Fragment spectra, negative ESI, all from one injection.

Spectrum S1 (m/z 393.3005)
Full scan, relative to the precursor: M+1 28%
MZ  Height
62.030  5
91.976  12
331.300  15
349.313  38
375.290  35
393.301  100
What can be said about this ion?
Ion C24H41O4-, likely [M-H]- of C24H42O4; structure open. Retention 234 s. Collision energy 27.5.
Peak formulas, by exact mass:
  331.300 = C23H39O- (loss of CH2O3)
  349.313 = C23H41O2- (loss of CO2)
  375.290 = C24H39O3- (loss of H2O)
  393.301 = C24H41O4- precursor

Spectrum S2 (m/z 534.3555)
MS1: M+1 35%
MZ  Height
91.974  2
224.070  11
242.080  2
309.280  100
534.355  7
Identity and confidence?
The ion is C27H53NO7P-. Retention 244 s. Collision energy 27.5.
Peak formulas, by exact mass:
  224.070 = C7H15NO5P-
  309.280 = C20H37O2-
  534.355 = C27H53NO7P- precursor

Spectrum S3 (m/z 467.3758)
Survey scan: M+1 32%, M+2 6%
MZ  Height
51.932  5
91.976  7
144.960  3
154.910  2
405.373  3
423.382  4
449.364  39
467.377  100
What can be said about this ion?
Ion C28H51O5-, likely [M-H]- of C28H52O5; structure open. Retention 267 s. Collision energy 27.5.
Peak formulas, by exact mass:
  405.373 = C27H49O2- (loss of CH2O3)
  449.364 = C28H49O4- (loss of H2O)
  467.377 = C28H51O5- precursor
Possible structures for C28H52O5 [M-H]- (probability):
  11-oxooctacosanedioic acid, O=C(O)CCCCCCCCCCCCCCCCC(=O)CCCCCCCCCC(=O)O (0.08)
  other (0.92)

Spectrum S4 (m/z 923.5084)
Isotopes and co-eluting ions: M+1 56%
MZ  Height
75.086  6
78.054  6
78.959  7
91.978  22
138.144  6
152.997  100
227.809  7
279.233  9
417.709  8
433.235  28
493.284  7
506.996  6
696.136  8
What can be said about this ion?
[M-H]- of C45H82O15P2: DLCL 36:4, CCCCCC=CC=CCCCCCCCCC(=O)OCC(O)COP(=O)(O)OCC(O)COP(=O)(O)OCC(O)COC(=O)CCCCCCCCC=CC=CCCCCC, or an isomer much like it. Retention 339 s. Collision energy 27.5.
Peak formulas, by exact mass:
  78.959 = O3P-
  152.997 = C3H6O5P-
  279.233 = C18H31O2-
  433.235 = C21H38O7P-
Possible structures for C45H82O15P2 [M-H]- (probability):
  DLCL 36:4, CCCCCC=CC=CCCCCCCCCC(=O)OCC(O)COP(=O)(O)OCC(O)COP(=O)(O)OCC(O)COC(=O)CCCCCCCCC=CC=CCCCCC (0.40)
  other (0.60)

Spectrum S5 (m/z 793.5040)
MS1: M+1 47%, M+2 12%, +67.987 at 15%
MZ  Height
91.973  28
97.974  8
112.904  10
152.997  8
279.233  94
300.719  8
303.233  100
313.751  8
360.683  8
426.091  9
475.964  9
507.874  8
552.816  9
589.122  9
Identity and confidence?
Head-group and chain ions give phosphatidylglycerol (or its isomer BMP): PG 18:2_20:4, C44H75O10P, [M-H]-. Retention 398 s. Collision energy 27.5.
Peak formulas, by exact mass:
  152.997 = C3H6O5P-
  279.233 = C18H31O2-
  303.233 = C20H31O2-

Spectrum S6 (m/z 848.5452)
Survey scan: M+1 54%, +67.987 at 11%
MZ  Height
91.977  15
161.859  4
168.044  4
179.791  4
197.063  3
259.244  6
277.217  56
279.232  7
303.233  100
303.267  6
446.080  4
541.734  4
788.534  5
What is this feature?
[M+HCOO]- of PC 18:3_20:4, C46H78NO8P (rule-based lipid annotation). Chain lengths come from the fragments; sn-positions and double-bond positions are open. Retention 415 s. Collision energy 27.5.
Peak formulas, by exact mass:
  259.244 = C19H31-
  277.217 = C18H29O2-
  279.232 = C18H31O2-
  303.233 = C20H31O2-

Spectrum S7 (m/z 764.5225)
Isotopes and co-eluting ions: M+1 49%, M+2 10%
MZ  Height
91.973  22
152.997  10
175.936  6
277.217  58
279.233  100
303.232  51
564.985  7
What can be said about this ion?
Ion C43H75NO8P-, likely [M-H]- of C43H76NO8P; structure open. Retention 429 s. Collision energy 27.5.
Peak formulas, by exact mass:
  152.997 = C3H6O5P-
  277.217 = C18H29O2-
  279.233 = C18H31O2-
  303.232 = C20H31O2-
Possible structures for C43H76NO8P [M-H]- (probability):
  CCC=CCC=CCC=CCCCCCCCC(=O)OCC(COP(=O)(O)OCCN(C)C)OC(=O)CCCCCCCC=CCC=CCCCCC (0.30)
  other (0.70)

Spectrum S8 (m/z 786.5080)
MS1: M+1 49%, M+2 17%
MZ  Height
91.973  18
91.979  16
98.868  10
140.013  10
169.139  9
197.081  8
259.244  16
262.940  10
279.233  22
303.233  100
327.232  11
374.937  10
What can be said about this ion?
Head-group and chain ions give phosphatidylethanolamine: PE 20:4_20:4, C45H74NO8P, [M-H]-. Retention 466 s. Collision energy 27.5.
Peak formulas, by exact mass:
  140.013 = C2H7NO4P-
  197.081 = C10H13O4-
  259.244 = C19H31-
  279.233 = C18H31O2-
  303.233 = C20H31O2-

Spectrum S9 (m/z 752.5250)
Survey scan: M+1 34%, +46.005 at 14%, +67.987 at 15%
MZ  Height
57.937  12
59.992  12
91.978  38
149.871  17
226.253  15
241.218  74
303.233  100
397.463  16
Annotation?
The ion is C42H75NO8P-. Likely class: Glycerophospholipids. Retention 483 s. Collision energy 27.5.
Peak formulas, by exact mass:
  226.253 = C15H32N-
  241.218 = C15H29O2-
  303.233 = C20H31O2-
Possible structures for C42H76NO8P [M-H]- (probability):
  CCC=CCC=CCC=CCC=CCCCCCCC(=O)OC(COC(=O)CCCCCCCCCCCCCC)COP(=O)(O)OCCN(C)C (0.07)
  CCCCCC=CCC=CCC=CCC=CCCCC(=O)OCC(COP(=O)(O)OCCN(C)C)OC(=O)CCCCCCCCCCCCCC (0.04)
  other (0.89)

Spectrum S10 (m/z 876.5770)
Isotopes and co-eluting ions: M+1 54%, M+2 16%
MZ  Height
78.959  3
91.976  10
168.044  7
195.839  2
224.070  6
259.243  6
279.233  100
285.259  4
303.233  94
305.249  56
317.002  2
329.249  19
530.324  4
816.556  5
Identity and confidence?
Level 3: PC 40:7 | C48H82NO8P | [M+HCOO]-. Retention 492 s. Collision energy 27.5.
Peak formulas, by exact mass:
  168.044 = C4H11NO4P-
  224.070 = C7H15NO5P-
  259.243 = C19H31-
  279.233 = C18H31O2-
  303.233 = C20H31O2-
  305.249 = C20H33O2-
  329.249 = C22H33O2-
  816.556 = C47H79NO8P- (loss of C2H4O2)

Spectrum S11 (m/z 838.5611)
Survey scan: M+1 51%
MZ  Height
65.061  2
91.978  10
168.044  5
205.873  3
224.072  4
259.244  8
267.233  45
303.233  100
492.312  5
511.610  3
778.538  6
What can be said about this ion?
PC 17:1_20:4, C45H80NO8P, [M+HCOO]-; phosphatidylcholine by its class-specific fragments. Chain lengths come from the fragments; sn-positions and double-bond positions are open. Retention 492 s. Collision energy 27.5.
Peak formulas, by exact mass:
  168.044 = C4H11NO4P-
  259.244 = C19H31-
  267.233 = C17H31O2-
  303.233 = C20H31O2-
  492.312 = C24H47NO7P-
  778.538 = C44H77NO8P- (loss of C2H4O2)

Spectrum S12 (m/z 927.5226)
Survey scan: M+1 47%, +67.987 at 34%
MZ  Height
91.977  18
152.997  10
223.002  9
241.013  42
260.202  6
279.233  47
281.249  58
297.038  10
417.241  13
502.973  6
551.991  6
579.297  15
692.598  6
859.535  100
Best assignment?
Lipid PI 36:3 (C45H81O13P, [M-H+HCOONa]-); chains and positions are not fixed. Another ion of the same compound would help confirm this. Retention 492 s. Collision energy 27.5.

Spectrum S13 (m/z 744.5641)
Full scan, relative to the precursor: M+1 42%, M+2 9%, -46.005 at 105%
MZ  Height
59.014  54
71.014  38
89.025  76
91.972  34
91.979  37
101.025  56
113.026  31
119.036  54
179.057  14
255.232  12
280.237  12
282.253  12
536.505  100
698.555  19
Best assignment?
The ion is C41H78NO10-. Retention 536 s. Collision energy 27.5.
Peak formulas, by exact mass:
  59.014 = C2H3O2-
  71.014 = C3H3O2-
  89.025 = C3H5O3-
  101.025 = C4H5O3-
  113.026 = C5H5O3-
  119.036 = C4H7O4-
  179.057 = C6H11O6-
  255.232 = C16H31O2-
  536.505 = C34H66NO3-
  698.555 = C40H76NO8- (loss of CH2O2)

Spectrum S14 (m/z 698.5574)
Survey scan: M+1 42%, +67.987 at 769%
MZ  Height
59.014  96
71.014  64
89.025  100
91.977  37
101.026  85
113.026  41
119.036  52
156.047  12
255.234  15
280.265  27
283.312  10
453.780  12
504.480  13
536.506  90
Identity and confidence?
The ion is C40H76NO8-. Likely class: Sphingolipids. Retention 540 s. Collision energy 27.5.
Peak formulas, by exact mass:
  59.014 = C2H3O2-
  71.014 = C3H3O2-
  89.025 = C3H5O3-
  101.026 = C4H5O3-
  113.026 = C5H5O3-
  119.036 = C4H7O4-
  156.047 = C10H6NO-
  255.234 = C16H31O2-
  280.265 = C18H34NO-
  504.480 = C33H62NO2- (loss of C7H14O6)
  536.506 = C34H66NO3- (loss of C6H10O5)

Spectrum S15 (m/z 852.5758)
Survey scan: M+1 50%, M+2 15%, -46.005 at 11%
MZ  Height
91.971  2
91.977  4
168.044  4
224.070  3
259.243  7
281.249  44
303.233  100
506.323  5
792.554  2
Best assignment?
The ion is C47H83NO10P-. Retention 546 s. Collision energy 27.5.
Peak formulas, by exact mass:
  259.243 = C19H31-
  281.249 = C18H33O2-
  303.233 = C20H31O2-
  506.323 = C25H49NO7P-

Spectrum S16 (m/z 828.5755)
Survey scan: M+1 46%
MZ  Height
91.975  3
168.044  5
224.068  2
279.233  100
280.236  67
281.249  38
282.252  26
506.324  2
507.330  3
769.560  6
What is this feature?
Ion C45H83NO10P-, likely [M+HCOO]- of C44H82NO8P; structure open. Likely class: Glycerophospholipids. Retention 546 s. Collision energy 27.5.
Peak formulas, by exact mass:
  168.044 = C4H11NO4P-
  279.233 = C18H31O2-
  281.249 = C18H33O2-

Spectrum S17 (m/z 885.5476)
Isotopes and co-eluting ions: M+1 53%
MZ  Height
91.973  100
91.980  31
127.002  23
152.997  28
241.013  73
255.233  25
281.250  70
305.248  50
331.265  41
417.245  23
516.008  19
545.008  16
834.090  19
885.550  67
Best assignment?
Lipid: PI 38:4 (C47H83O13P, [M-H]-). Retention 550 s. Collision energy 27.5.
Peak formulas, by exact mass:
  152.997 = C3H6O5P-
  241.013 = C6H10O8P-
  255.233 = C16H31O2-
  281.250 = C18H33O2-
  305.248 = C20H33O2-
  331.265 = C22H35O2-
  885.550 = C47H82O13P- precursor

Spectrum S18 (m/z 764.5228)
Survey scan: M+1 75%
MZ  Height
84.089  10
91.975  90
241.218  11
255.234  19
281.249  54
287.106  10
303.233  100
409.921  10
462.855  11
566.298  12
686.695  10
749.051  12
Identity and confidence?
Ion C43H75NO8P-, likely [M-H]- of C43H76NO8P; structure open. Likely class: Glycerophospholipids. Retention 577 s. Collision energy 27.5.
Peak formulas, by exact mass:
  241.218 = C15H29O2-
  255.234 = C16H31O2-
  281.249 = C18H33O2-
  287.106 = C13H20O5P-
  303.233 = C20H31O2-

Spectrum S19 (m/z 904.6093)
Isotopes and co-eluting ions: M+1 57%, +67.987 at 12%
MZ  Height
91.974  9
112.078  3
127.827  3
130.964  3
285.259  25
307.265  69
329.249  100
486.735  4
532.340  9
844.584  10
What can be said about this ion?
phosphatidylcholine; PC 20:2_22:5; C50H86NO8P; [M+HCOO]-. Chain lengths come from the fragments; sn-positions and double-bond positions are open. Retention 601 s. Collision energy 27.5.
Peak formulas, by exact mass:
  285.259 = C21H33-
  307.265 = C20H35O2-
  329.249 = C22H33O2-
  844.584 = C49H83NO8P- (loss of C2H4O2)

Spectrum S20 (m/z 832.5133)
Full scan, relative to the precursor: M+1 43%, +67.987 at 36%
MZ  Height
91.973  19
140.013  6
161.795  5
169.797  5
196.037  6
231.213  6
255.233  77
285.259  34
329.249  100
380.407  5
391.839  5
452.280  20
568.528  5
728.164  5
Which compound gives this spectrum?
Lipid PE 38:5 (C43H76NO8P, [M-H+HCOONa]-); chains and positions are not fixed. Another ion of the same compound would help confirm this. Retention 601 s. Collision energy 27.5.
Peak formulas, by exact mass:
  231.213 = C17H27-
  255.233 = C16H31O2-

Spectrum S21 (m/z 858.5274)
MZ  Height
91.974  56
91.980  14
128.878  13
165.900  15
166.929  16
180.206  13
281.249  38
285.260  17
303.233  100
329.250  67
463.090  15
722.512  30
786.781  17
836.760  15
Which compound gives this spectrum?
The ion is C48H77NO10P-. Retention 611 s. Collision energy 27.5.
Peak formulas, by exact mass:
  281.249 = C18H33O2-
  285.260 = C21H33-
  303.233 = C20H31O2-
  329.250 = C22H33O2-
  722.512 = C41H73NO7P- (loss of C7H4O3)

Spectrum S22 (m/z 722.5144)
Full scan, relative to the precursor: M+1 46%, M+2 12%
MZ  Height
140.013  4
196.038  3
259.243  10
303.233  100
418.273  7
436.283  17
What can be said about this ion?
The ion is C41H73NO7P-. Retention 614 s. Collision energy 27.5.
Peak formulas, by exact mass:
  259.243 = C19H31-
  303.233 = C20H31O2-
  418.273 = C21H41NO5P-
  436.283 = C21H43NO6P-

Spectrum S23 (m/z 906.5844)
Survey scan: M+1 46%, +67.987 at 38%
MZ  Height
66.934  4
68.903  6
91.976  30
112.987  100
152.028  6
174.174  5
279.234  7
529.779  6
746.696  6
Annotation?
The ion is C48H86NNaO11P-. Another ion of the same compound would help confirm this. Retention 615 s. Collision energy 27.5.

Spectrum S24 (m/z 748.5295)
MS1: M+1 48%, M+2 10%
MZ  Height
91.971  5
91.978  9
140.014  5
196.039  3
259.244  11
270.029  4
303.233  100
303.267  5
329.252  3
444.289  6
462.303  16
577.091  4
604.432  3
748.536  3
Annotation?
Ion C43H75NO7P-, likely [M-H]- of C43H76NO7P; structure open. Likely class: Glycerophospholipids. Retention 624 s. Collision energy 27.5.
Peak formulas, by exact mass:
  259.244 = C19H31-
  303.233 = C20H31O2-
  444.289 = C23H43NO5P-
  462.303 = C23H45NO6P-
  748.536 = C43H75NO7P- precursor

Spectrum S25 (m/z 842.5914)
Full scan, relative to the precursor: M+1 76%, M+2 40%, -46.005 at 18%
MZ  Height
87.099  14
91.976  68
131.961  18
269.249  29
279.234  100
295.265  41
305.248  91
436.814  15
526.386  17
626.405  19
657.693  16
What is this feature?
The ion is C46H85NO10P-. Retention 629 s. Collision energy 27.5.
Peak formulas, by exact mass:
  269.249 = C17H33O2-
  279.234 = C18H31O2-
  295.265 = C19H35O2-
  305.248 = C20H33O2-
  526.386 = C26H57NO7P-
  626.405 = C30H61NO10P-

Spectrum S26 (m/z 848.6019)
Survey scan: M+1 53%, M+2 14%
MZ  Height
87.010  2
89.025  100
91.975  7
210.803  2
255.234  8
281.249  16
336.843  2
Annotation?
The ion is C45H87NO11P-. Another ion of the same compound would help confirm this. Retention 636 s. Collision energy 27.5.
Peak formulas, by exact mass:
  89.025 = C3H5O3-
  255.234 = C16H31O2-
  281.249 = C18H33O2-

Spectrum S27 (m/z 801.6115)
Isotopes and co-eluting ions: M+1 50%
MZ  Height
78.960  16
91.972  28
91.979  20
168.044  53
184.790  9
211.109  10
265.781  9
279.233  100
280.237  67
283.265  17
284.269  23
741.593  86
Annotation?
Lipid: SM 38:2;O2 (C43H85N2O6P, [M+HCOO]-). Only the total of carbons and double bonds is known. Retention 653 s. Collision energy 27.5.
Peak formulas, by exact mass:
  78.960 = O3P-
  168.044 = C4H11NO4P-
  211.109 = C10H15N2O3-
  279.233 = C18H31O2-
  283.265 = C18H35O2-
  741.593 = C42H82N2O6P- (loss of C2H4O2)

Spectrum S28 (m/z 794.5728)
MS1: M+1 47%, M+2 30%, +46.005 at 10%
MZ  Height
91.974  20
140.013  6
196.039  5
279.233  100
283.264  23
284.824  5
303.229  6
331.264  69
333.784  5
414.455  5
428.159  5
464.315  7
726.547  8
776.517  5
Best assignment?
Fragments are those of a phosphatidylethanolamine. Mass fits PE 18:0_22:4, C45H82NO8P, as [M-H]-. Chain lengths come from the fragments; sn-positions and double-bond positions are open. Retention 768 s. Collision energy 27.5.
Peak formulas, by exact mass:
  140.013 = C2H7NO4P-
  196.039 = C5H11NO5P-
  279.233 = C18H31O2-
  283.264 = C18H35O2-
  331.264 = C22H35O2-
  464.315 = C23H47NO6P-
  726.547 = C41H77NO7P- (loss of C4H4O)

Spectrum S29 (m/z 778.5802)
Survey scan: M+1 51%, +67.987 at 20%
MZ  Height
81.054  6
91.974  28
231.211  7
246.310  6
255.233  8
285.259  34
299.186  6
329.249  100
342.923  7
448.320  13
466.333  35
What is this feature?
Level 3: C45H82NO7P | [M-H]- | PE O-40:5 or isomer. Sum composition; the individual chains are not resolved. Retention 819 s. Collision energy 27.5.
Peak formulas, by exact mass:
  285.259 = C21H33-
  329.249 = C22H33O2-
  448.320 = C23H47NO5P-

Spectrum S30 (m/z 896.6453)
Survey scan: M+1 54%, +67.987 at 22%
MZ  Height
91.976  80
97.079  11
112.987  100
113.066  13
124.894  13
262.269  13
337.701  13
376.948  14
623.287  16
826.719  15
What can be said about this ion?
Lipid HexCer 40:1;O2 (C46H89NO8, [M+CF3COO]-); chains and positions are not fixed. Another ion of the same compound would help confirm this. Retention 930 s. Collision energy 27.5.

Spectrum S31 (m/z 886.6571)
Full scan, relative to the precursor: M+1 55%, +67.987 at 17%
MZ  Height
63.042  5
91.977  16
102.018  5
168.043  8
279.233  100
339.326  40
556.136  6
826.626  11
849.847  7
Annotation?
Ion C49H93NO10P-, likely [M+HCOO]- of C48H92NO8P; structure open. Likely class: Glycerophospholipids. Retention 943 s. Collision energy 27.5.
Peak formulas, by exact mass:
  168.043 = C4H11NO4P-
  279.233 = C18H31O2-
  339.326 = C22H43O2-

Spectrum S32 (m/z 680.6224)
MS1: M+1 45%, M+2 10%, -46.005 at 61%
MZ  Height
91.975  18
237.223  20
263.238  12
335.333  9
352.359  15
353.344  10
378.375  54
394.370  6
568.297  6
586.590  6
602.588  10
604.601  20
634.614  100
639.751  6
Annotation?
The ion is C42H82NO5-. Retention 1042 s. Collision energy 27.5.
Peak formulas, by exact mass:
  237.223 = C16H29O-
  263.238 = C18H31O-
  335.333 = C23H43O-
  352.359 = C23H46NO-
  353.344 = C23H45O2-
  378.375 = C25H48NO-
  394.370 = C25H48NO2-
  586.590 = C40H76NO- (loss of C2H6O4)
  602.588 = C40H76NO2- (loss of C2H6O3)
  604.601 = C40H78NO2- (loss of C2H4O3)
  634.614 = C41H80NO3- (loss of CH2O2)

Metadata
Species: Mus musculus
Acquired on: Thermo Q Exactive Orbitrap
Sample metadata: medium: high-fat diet; material: blood plasma; treatment: dimethyl fumarate; chromatography: Reversed phase; Thermo Acclaim C30 (150 x 2.1mm,3um); sample source: Plasma; diet: HFD
Dataset: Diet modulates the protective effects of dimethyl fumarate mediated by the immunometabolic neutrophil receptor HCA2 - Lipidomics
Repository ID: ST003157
